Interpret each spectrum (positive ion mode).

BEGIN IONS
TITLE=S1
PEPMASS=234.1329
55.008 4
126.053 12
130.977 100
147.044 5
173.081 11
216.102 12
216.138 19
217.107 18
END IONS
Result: Not annotated. It comes off at 674 s.

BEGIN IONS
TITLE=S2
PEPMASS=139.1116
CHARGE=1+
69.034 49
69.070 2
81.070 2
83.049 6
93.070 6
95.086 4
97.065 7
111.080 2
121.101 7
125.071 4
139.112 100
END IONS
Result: C9H14O, seen as [M+H]+. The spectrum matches Isophorone, CC1=CC(=O)CC(C)(C)C1 (MSI level 2). Isomers are not excluded. It comes off at 701 s.
Annotated peaks: 139.112: precursor; 121.101: C9H13+ (loss of H2O); 111.080: C7H11O+ (loss of C2H4); 97.065: C6H9O+ (loss of C3H6); 95.086: C7H11+ (loss of C2H4O); 93.070: C7H9+ (loss of C2H6O); 83.049: C5H7O+ (loss of C4H8); 81.070: C6H9+ (loss of C3H6O); 69.034: C4H5O+ (loss of C5H10)

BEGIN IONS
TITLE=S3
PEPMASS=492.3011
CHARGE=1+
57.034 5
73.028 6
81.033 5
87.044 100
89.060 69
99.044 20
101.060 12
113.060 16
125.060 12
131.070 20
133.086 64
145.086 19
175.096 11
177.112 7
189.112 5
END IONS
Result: Likely formula C20H42O12 ([M+NH4]+, ion C20H46NO12+). Estimated probability 0.98. It comes off at 713 s.
Annotated peaks: 189.112: C9H17O4+; 177.112: C8H17O4+; 175.096: C8H15O4+; 145.086: C7H13O3+; 133.086: C6H13O3+; 131.070: C6H11O3+; 125.060: C7H9O2+; 113.060: C6H9O2+; 101.060: C5H9O2+; 99.044: C5H7O2+; 89.060: C4H9O2+; 87.044: C4H7O2+; 81.033: C5H5O+; 73.028: C3H5O2+; 57.034: C3H5O+

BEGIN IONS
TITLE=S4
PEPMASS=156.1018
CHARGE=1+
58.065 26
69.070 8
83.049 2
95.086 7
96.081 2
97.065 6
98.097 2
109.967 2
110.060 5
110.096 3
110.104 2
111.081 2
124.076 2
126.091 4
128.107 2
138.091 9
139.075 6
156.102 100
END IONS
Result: Composition C8H14NO2+; not identified further. Estimated probability 0.99. It comes off at 731 s.
Annotated peaks: 156.102: precursor; 139.075: C8H11O2+ (loss of NH3); 138.091: C8H12NO+ (loss of H2O); 128.107: C7H14NO+ (loss of CO); 126.091: C7H12NO+ (loss of CH2O); 124.076: C7H10NO+ (loss of CH4O); 111.081: C7H11O+ (loss of CH3NO); 110.096: C7H12N+ (loss of CH2O2); 110.060: C6H8NO+ (loss of C2H6O); 98.097: C6H12N+ (loss of C2H2O2); 97.065: C6H9O+ (loss of C2H5NO); 96.081: C6H10N+ (loss of C2H4O2); 95.086: C7H11+ (loss of CH3NO2); 83.049: C5H7O+ (loss of C3H7NO); 69.070: C5H9+ (loss of C3H5NO2); 58.065: C3H8N+ (loss of C5H6O2)

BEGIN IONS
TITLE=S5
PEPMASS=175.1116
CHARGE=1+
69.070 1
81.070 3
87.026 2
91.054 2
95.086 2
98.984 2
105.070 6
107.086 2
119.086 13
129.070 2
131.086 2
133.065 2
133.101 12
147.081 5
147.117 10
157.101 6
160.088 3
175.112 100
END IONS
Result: Composition C12H15O+; not identified further. Estimated probability 1.00. It comes off at 1029 s.
Annotated peaks: 175.112: precursor; 160.088: C11H12O+•; 157.101: C12H13+ (loss of H2O); 147.117: C11H15+ (loss of CO); 147.081: C10H11O+ (loss of C2H4); 133.101: C10H13+ (loss of C2H2O); 133.065: C9H9O+ (loss of C3H6); 131.086: C10H11+ (loss of C2H4O); 129.070: C10H9+ (loss of C2H6O); 119.086: C9H11+ (loss of C3H4O); 107.086: C8H11+ (loss of C4H4O); 105.070: C8H9+ (loss of C4H6O); 95.086: C7H11+ (loss of C5H4O); 91.054: C7H7+ (loss of C5H8O); 81.070: C6H9+ (loss of C6H6O); 69.070: C5H9+ (loss of C7H6O)

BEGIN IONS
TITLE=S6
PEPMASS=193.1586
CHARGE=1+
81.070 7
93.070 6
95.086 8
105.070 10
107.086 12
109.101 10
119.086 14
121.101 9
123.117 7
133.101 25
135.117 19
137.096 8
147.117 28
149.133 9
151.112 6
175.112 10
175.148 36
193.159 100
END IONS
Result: Composition C13H21O+; not identified further. Estimated probability 0.99. It comes off at 1063 s.
Annotated peaks: 193.159: precursor; 175.148: C13H19+ (loss of H2O); 151.112: C10H15O+ (loss of C3H6); 149.133: C11H17+ (loss of C2H4O); 147.117: C11H15+ (loss of C2H6O); 137.096: C9H13O+ (loss of C4H8); 135.117: C10H15+ (loss of C3H6O); 133.101: C10H13+ (loss of C3H8O); 123.117: C9H15+ (loss of C4H6O); 121.101: C9H13+ (loss of C4H8O); 119.086: C9H11+ (loss of C4H10O); 109.101: C8H13+ (loss of C5H8O); 107.086: C8H11+ (loss of C5H10O); 105.070: C8H9+ (loss of C5H12O); 95.086: C7H11+ (loss of C6H10O); 93.070: C7H9+ (loss of C6H12O); 81.070: C6H9+ (loss of C7H12O)

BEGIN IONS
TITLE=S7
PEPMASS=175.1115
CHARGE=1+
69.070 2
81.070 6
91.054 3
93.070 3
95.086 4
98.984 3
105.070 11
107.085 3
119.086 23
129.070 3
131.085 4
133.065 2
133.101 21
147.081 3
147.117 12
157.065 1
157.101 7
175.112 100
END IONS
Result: Composition C12H15O+; not identified further. Estimated probability 1.00. It comes off at 1066 s.
Annotated peaks: 175.112: precursor; 157.101: C12H13+ (loss of H2O); 147.117: C11H15+ (loss of CO); 147.081: C10H11O+ (loss of C2H4); 133.101: C10H13+ (loss of C2H2O); 133.065: C9H9O+ (loss of C3H6); 131.085: C10H11+ (loss of C2H4O); 129.070: C10H9+ (loss of C2H6O); 119.086: C9H11+ (loss of C3H4O); 107.085: C8H11+ (loss of C4H4O); 105.070: C8H9+ (loss of C4H6O); 95.086: C7H11+ (loss of C5H4O); 93.070: C7H9+ (loss of C5H6O); 91.054: C7H7+ (loss of C5H8O); 81.070: C6H9+ (loss of C6H6O); 69.070: C5H9+ (loss of C7H6O)

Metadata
Mass spectrometer: Q Exactive HF
Method: LC-HRMS Q Exactive HF, positive mode
Material: river surface water
Extract: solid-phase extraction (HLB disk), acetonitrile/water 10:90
Setting: river, Luxembourg monitoring
Title: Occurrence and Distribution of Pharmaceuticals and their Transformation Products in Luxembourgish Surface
